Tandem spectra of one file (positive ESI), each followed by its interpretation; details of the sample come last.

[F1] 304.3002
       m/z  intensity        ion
   304.299       9999 precursor
   212.236       1897 C14H30N+ loss of C7H8
   302.158        474
   213.242        314
What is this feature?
Ion formula C21H38N+; adduct and structure open. Likely class: Benzene and substituted derivatives. (p = 1.00). Retention time: 727 s.

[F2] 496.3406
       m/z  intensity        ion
   496.340       9999 precursor
   494.313       6576
   493.312       5058
   184.074       3513 C5H15NO4P+
   299.163       1748 C12H28O6P+ loss of C12H23NO
   235.171       1701 C15H23O2+
   124.999        686 C2H6O4P+
   185.078        686
   258.110        604 C8H21NO6P+
   298.212        595
   249.057        576
   209.190        558 C14H25O+
   186.079        540
   123.115        531
   271.131        521 C10H24O6P+
   379.325        521
   415.234        521
   493.149        521
   275.162        503
   242.126        457
   478.321        457
   419.266        448
Annotation?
Level 3: LPC 16:0 | C24H50NO7P | [M+H]+. Branching and the place of the chain on the backbone are not determined. Retention time: 452 s.

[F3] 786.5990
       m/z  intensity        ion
   184.074       9999 C5H15NO4P+
   605.599       1161
   786.596       1125 precursor
   459.251       1066 C23H40O7P+
   204.082        972 C15H10N+
   549.342        924
   185.073        877
   605.541        865
   784.570        865
   551.347        853
   783.596        853
   597.507        711
   276.207        676
   783.576        604
   726.456        592
   784.353        580
   124.997        509
   784.491        509
   168.081        498 C12H10N+
   477.323        474
   501.275        474
   656.622        474 C40H82NO5+ loss of C4H3O3P
Which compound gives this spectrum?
PC 36:2, C44H84NO8P, [M+H]+; phosphatidylcholine by its class-specific fragments. Sum composition; the individual chains are not resolved. Retention time: 605 s.

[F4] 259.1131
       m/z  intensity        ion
   259.112       9999 precursor
   181.065       4804 C13H9O+ loss of C6H6
   105.034       3596 C7H5O+ loss of C12H10
   153.069       2036 C12H9+ loss of C7H6O
   127.042       1780
   152.062       1608
   182.068       1056
   183.100        856
   257.152        790
   239.237        666
   257.248        647
   179.185        628
   181.099        599
   257.191        599
   143.057        552
   179.060        542
   148.088        533
   203.141        485
   147.077        428
   257.119        419
   159.113        390
What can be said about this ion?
Ion C19H15O+, likely [M+H]+ of C19H14O; structure open. Likely class: Benzene and substituted derivatives. (p = 0.92). Retention time: 473 s.
Possible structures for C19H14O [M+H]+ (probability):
- O=C(c1ccccc1)c1ccc(-c2ccccc2)cc1: 42%
- O=C(c1ccccc1)c1ccc2c3c(cccc13)CC2: 3%
- not listed: 55%

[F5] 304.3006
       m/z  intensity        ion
   304.301       9999 precursor
   212.238       2121 C14H30N+ loss of C7H8
    91.051        542
   301.205        445
   302.282        363
   164.122        312
   213.238        304
Identity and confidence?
[M]+ of C21H38N: Benzododecinium, CCCCCCCCCCCC[N+](C)(C)Cc1ccccc1, or an isomer much like it. Likely class: Benzene and substituted derivatives. (p = 0.92). Retention time: 696 s.
Possible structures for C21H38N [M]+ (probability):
- Benzododecinium, CCCCCCCCCCCC[N+](C)(C)Cc1ccccc1: 92%
- not listed: 8%

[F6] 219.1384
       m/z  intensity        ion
   219.139       9999 precursor
   163.075       3610 C10H11O2+ loss of C4H8
   135.081       1030 C9H11O+ loss of C5H8O
   105.070        949 C8H9+ loss of C6H10O2
   173.134        795
   191.143        775 C13H19O+ loss of CO
   217.108        768
   133.066        735 C9H9O+ loss of C5H10O
   131.088        729
   158.111        715
   107.049        709 C7H7O+ loss of C7H12O
   161.092        682
   177.130        662
   120.059        635
   107.085        615 C8H11+ loss of C6H8O2
   109.067        608
   136.087        541
   128.061        535
   143.082        521
   119.048        488 C8H7O+ loss of C6H12O
   189.089        481
   117.070        475 C9H9+ loss of C5H10O2
Identity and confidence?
Ion formula C14H19O2+; adduct and structure open. (p = 0.97). Retention time: 364 s.

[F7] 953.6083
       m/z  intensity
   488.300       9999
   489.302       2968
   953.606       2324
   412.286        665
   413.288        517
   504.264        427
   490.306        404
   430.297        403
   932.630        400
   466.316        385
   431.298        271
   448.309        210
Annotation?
Ion formula C52H86N2NaO12+; adduct and structure open. Likely class: Steroids and steroid derivatives. (p = 1.00). Retention time: 339 s.

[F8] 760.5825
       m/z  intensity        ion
   184.075       9999
   760.587       2058 precursor
   758.574       1229
   449.288        978
   185.079        726
   577.554        698 C38H73O3+ loss of C4H10NO5P
   578.557        560
   578.519        537 C36H68NO4+ loss of C6H15O4P
   337.111        526
   291.244        463
   756.530        457
   559.480        406
   758.475        395
   496.342        366
   420.195        337
   508.325        332
   558.492        332
   278.284        326
   340.313        326
   576.496        326
   575.544        309
   599.394        286
Best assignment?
PC 34:1, C42H82NO8P, [M+H]+; phosphatidylcholine by its class-specific fragments. Sum composition; the individual chains are not resolved. Retention time: 593 s.

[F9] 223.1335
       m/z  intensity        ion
   223.133       9999 precursor
   177.127       1672 C12H17O+ loss of CH2O2
   149.060        987 C9H9O2+ loss of C4H10O
   205.122        688 C13H17O2+ loss of H2O
   144.094        544
   221.190        489
   187.113        351 C13H15O+ loss of 2 H2O
   125.060        341 C7H9O2+ loss of C6H10O
   133.102        321 C10H13+ loss of C3H6O3
   221.150        312
   149.025        302
   206.122        298
   121.066        292 C8H9O+ loss of C5H10O2
   131.086        282 C10H11+ loss of C3H8O3
   135.119        276
   175.082        276
   129.079        269
   191.104        243
   165.054        236 C9H9O3+ loss of C4H10
   163.116        233
   149.137        230
   166.971        226
Best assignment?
Ion formula C13H19O3+; adduct and structure open. (p = 0.98). Retention time: 342 s.

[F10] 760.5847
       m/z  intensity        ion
   184.074       9999 C5H15NO4P+
   760.582       3462 precursor
   337.104       1279
   185.076       1266
   577.500       1150
   758.568       1124
   577.553       1059 C38H73O3+ loss of C4H10NO5P
   339.289        943 C21H39O3+
   739.528        904
   204.102        892 C12H14NO2+
   357.211        853
   365.250        853 C25H33O2+
   578.546        840
   168.079        801 C5H15NO3P+
   367.714        788
   448.106        762
   186.103        749
   591.525        749
   757.569        749
   576.511        620
   335.218        607
   186.075        555
What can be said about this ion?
Fragments are those of a phosphatidylcholine. Mass fits PC 34:1, C42H82NO8P, as [M+H]+. Only the total of carbons and double bonds is known. Retention time: 562 s.

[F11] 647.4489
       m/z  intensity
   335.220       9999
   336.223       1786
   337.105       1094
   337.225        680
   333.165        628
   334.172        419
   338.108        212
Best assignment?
Ion formula C36H64NaO8+; adduct and structure open. (p = 0.98). Retention time: 561 s.

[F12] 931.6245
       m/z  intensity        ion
   412.285       9999 C26H38NO3+
   466.316       6772 C26H44NO6+
   413.289       3684
   931.625       3601 precursor
   430.295       3203 C26H40NO4+
   337.253       2610 C24H33O+
   467.318       1698
   431.299       1615 C23H43O7+
   448.306       1507 C26H42NO5+
   468.325        963 C33H42NO+
   319.241        796
   338.254        767
   227.143        646 C16H19O+
   227.179        538  C17H23+
   449.308        431
   159.117        420  C12H15+
   295.204        385
   414.292        339
   199.148        293
   339.259        291
   320.246        285
   432.300        285
Annotation?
Ion formula C52H87N2O12+; adduct and structure open. Likely class: Steroids and steroid derivatives. (p = 1.00). Retention time: 337 s.

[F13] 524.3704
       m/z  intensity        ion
   301.143       9999 C11H26O7P+
   184.072       5732 C5H15NO4P+
   524.371       5092 precursor
   223.208       3908 C15H27O+
   305.240       2475
   303.156       1780 C11H28O7P+
   522.338       1405
   235.181       1377
   301.214       1307
   104.106       1294 C5H14NO+
   521.350       1071
   302.211       1043
   239.194       1001
   303.230       1001
   304.197        932
   157.089        918
   317.216        876
   181.083        848
   288.207        834
   314.040        820
   341.304        820 C21H41O3+ loss of C5H14NO4P
   224.209        751
Identity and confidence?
lysophosphatidylcholine; LPC 18:0; C26H54NO7P; [M+H]+. Retention time: 497 s.

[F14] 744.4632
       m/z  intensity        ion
   744.465       9999 precursor
   184.074       4350 C5H15NO4P+
   684.441       1554 C40H63NO6P+ loss of C2H4O2
   685.458       1520 C41H66O6P+ loss of CHNO2
   300.158       1499
   318.168       1395
   632.341       1077
   379.222       1070
   491.348        994
   254.152        898
   292.157        877 C16H22NO4+
   272.160        801
   282.148        787
   355.279        773
   624.419        746 C38H59NO4P+ loss of C4H8O4
   291.157        739
   551.423        739
   125.001        711 C2H6O4P+
   295.167        690
   574.324        677
   226.160        656 C16H20N+
   255.149        629
Identity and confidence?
Lipid: PC 34:9 (C42H66NO8P, [M+H]+). Sum composition; the individual chains are not resolved. Retention time: 627 s.

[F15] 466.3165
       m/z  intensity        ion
   412.285       9999 C26H38NO3+ loss of 3 H2O
   430.295       6098 C26H40NO4+ loss of 2 H2O
   337.252       4641 C24H33O+ loss of C2H11NO5
   413.290       3625
   448.304       3269 C26H42NO5+ loss of H2O
   209.132       2517  C16H17+
   227.143       2413 C16H19O+
   158.081       2229 C7H12NO3+
   213.164       1975  C16H21+
   226.165       1929
   255.171       1836
   431.294       1813
   319.239       1802
   145.101       1755
   227.181       1628  C17H23+
   163.113       1535
   143.087       1409
   211.148       1374  C16H19+
   157.100       1271
   160.125       1258
   320.247       1178
   183.115       1097
Annotation?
Formula C26H43NO6, ion [M+H]+. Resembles glycocholic acid (CC(CCC(=O)NCC(=O)O)C1CCC2C3C(O)CC4CC(O)CCC4(C)C3CC(O)C12C) but not peak for peak; possibly an isomer. Retention time: 302 s.

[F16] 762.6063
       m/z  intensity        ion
   600.552       9999
   254.249       5029 C16H32NO+
   760.528       3220
   601.564       2514
   582.549       2340 C36H72NO4+ loss of C6H12O6
   564.530       1925
   286.269       1622
   272.256       1459
   759.575       1359
   184.072       1170
   583.553       1144
   224.245       1056
   236.238       1031 C16H30N+
   268.263        855 C17H34NO+
   650.409        855
   548.396        818
   536.298        805
   760.068        805
   492.328        780
   565.538        767 C40H69O+ loss of C2H15NO9
   546.529        742
   650.311        729
Annotation?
[M+H]+ of HexCer 36:0;O4, C42H83NO10. (p = 0.94). Retention time: 700 s.

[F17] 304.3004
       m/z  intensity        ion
   304.300       9999 precursor
   212.239       2324 C14H30N+ loss of C7H8
   213.243        390
    91.052        348
   263.146        315
What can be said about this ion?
[M]+ of C21H38N: Benzododecinium, CCCCCCCCCCCC[N+](C)(C)Cc1ccccc1, or an isomer much like it. Likely class: Benzene and substituted derivatives. (p = 0.94). Retention time: 758 s.
Possible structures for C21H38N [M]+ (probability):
- Benzododecinium, CCCCCCCCCCCC[N+](C)(C)Cc1ccccc1: 94%
- not listed: 6%

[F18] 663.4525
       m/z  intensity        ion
   495.267       9999 C30H40O4P+ loss of C12H24
   663.456       7734 precursor
   439.205       4519 C26H32O4P+
   607.389       2671 C38H56O4P+ loss of C4H8
   496.272       2632
   440.206       1786
   551.332       1653 C34H48O4P+ loss of C8H16
   383.144       1174 C22H24O4P+
   608.398       1163
   497.274        757
   552.336        657
   327.084        545
   441.213        506
   251.045        423
   498.274        423
   384.142        395
   609.421        373
   363.171        351
   497.327        295
   307.112        289
   553.340        262
   328.086        211
What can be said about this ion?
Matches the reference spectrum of Tris(2,4-di-tert-butylphenyl)phosphate. Formula C42H63O4P, ion [M+H]+, structure CC(C)(C)c1ccc(OP(=O)(Oc2ccc(C(C)(C)C)cc2C(C)(C)C)Oc2ccc(C(C)(C)C)cc2C(C)(C)C)c(C(C)(C)C)c1. Class: Organic phosphoric acids and derivatives. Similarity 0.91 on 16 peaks. Retention time: 763 s.

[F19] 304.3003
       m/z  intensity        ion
   304.300       9999 precursor
   212.238       1629 C14H30N+ loss of C7H8
    91.051        386
   129.955        234
   232.175        164
   277.167        160
Which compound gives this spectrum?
Ion formula C21H38N+; adduct and structure open. Likely class: Benzene and substituted derivatives. (p = 1.00). Retention time: 851 s.

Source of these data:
Sample origin: Tunicata
MS platform: Bruker Maxis qTOF
Preparation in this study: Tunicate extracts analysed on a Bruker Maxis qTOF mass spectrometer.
Run details: method: Bruker Maxis qTOF; material: tunicate extract; setting: South Africa marine collection
Project: South African Tunicate Collection
